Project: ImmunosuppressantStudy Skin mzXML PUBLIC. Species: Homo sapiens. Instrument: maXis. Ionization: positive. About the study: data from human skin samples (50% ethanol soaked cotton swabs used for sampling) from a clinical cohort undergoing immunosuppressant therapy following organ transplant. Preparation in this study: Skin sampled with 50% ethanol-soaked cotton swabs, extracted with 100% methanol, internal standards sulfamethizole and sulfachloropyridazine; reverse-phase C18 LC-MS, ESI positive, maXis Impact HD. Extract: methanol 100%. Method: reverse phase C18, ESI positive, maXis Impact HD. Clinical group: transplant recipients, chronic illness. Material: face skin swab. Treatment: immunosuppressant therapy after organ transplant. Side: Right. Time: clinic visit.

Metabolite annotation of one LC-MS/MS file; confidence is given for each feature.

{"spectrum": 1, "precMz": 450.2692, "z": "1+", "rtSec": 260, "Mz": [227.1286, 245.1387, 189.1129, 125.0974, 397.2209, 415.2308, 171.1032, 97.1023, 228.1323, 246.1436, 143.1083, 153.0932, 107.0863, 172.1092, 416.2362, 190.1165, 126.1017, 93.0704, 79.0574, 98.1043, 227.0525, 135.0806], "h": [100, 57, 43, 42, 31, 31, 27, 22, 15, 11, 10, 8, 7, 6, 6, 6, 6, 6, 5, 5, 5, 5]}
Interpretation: Composition C21H40NO9+; not identified further. Class: Glycerolipids. Confidence 1.00.
Peak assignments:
415.2308 = C21H35O8+ (H2O + NH3 lost)
397.2209 = C21H33O7+ (2 H2O + NH3 lost)
245.1387 = C12H21O5+
227.1286 = C12H19O4+
189.1129 = C9H17O4+
171.1032 = C12H13N+•
135.0806 = C9H11O+
107.0863 = C8H11+
93.0704 = C7H9+

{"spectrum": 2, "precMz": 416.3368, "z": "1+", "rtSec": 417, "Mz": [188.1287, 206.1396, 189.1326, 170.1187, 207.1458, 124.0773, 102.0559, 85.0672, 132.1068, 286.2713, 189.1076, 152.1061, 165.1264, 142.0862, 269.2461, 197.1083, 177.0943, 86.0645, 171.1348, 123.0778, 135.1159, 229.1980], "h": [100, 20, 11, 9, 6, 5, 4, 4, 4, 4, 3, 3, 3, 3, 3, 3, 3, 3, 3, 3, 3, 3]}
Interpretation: Likely formula C23H45NO5 ([M+H]+, ion C23H46NO5+). Class: Fatty Acyls. Confidence 0.92.
Structure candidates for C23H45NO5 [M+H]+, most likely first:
CCCCCCCCCCCCCC(=O)OCCCNC(=O)C(O)C(C)(C)CO (in silico) 14%
none of these 86%
Peak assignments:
206.1396 = C9H20NO4+
188.1287 = C9H18NO3+
170.1187 = C9H16NO2+
102.0559 = C4H8NO2+

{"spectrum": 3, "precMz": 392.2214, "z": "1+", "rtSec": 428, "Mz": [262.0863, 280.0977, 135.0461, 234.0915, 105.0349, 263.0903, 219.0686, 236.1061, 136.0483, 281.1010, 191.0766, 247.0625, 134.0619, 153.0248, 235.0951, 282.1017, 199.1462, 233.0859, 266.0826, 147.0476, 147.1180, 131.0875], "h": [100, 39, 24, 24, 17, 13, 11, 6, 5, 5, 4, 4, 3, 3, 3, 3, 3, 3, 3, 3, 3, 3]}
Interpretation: Composition C25H30NO3+; not identified further. This ion alone may not settle the call. Confidence 0.96.
Peak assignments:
280.0977 = C17H14NO3+
262.0863 = C17H12NO2+
236.1061 = C16H14NO+
234.0915 = C16H12NO+
219.0686 = C15H9NO+•

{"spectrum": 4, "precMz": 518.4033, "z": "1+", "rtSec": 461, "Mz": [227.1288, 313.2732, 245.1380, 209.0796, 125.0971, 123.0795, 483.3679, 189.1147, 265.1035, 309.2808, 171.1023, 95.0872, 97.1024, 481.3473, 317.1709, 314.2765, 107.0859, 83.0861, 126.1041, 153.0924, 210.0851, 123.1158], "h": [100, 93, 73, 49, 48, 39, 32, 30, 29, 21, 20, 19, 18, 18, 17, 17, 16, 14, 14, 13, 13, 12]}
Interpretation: Composition C28H56NO7+; not identified further. Class: Glycerolipids. Confidence 0.99.
Peak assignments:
483.3679 = C28H51O6+ (H2O + NH3 lost)
313.2732 = C19H37O3+
309.2808 = C20H37O2+
245.1380 = C12H21O5+
227.1288 = C12H19O4+
209.0796 = C11H13O4+
189.1147 = C12H15NO+•
171.1023 = C9H15O3+
125.0971 = C8H13O+
123.0795 = C8H11O+
107.0859 = C8H11+
83.0861 = C6H11+

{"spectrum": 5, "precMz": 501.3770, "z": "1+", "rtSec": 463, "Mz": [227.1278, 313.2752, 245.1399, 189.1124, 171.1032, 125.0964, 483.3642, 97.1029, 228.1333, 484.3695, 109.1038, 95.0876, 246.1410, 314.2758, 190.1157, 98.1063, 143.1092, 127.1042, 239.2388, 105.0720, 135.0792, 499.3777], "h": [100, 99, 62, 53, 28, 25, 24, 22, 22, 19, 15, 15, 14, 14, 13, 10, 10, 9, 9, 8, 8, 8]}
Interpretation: Composition C28H53O7+; not identified further. This ion alone may not settle the call. Confidence 0.93.
Peak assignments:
313.2752 = C19H37O3+
245.1399 = C12H21O5+
227.1278 = C12H19O4+
189.1124 = C9H17O4+
125.0964 = C8H13O+

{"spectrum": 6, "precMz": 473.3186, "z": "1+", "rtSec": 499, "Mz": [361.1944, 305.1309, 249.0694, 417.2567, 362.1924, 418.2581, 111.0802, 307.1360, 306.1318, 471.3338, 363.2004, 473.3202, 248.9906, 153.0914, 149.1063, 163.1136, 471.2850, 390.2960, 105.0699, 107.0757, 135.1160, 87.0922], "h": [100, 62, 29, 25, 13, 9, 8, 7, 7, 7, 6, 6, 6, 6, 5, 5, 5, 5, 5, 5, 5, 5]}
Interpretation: Likely formula C29H45O3P ([M+H]+, ion C29H46O3P+). Class: Benzene and substituted derivatives. Confidence 0.91.
Structure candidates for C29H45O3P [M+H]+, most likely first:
CC(C)(C)c1ccc(OP(C)(=O)Oc2ccc(C(C)(C)C)cc2C(C)(C)C)c(C(C)(C)C)c1 25%
bis(2,4-ditert-butylphenyl) methyl phosphite, COP(Oc1ccc(C(C)(C)C)cc1C(C)(C)C)Oc1ccc(C(C)(C)C)cc1C(C)(C)C 14%
Cc1cc(C(C)(C)C)c(OP(O)Oc2ccc(C(C)(C)C)cc2C(C)(C)C)c(C(C)(C)C)c1 11%
none of these 50%
Peak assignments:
473.3202 = C29H46O3P+ precursor
417.2567 = C25H38O3P+ (C4H8 lost)
361.1944 = C21H30O3P+
305.1309 = C17H22O3P+
135.1160 = C10H15+
105.0699 = C8H9+
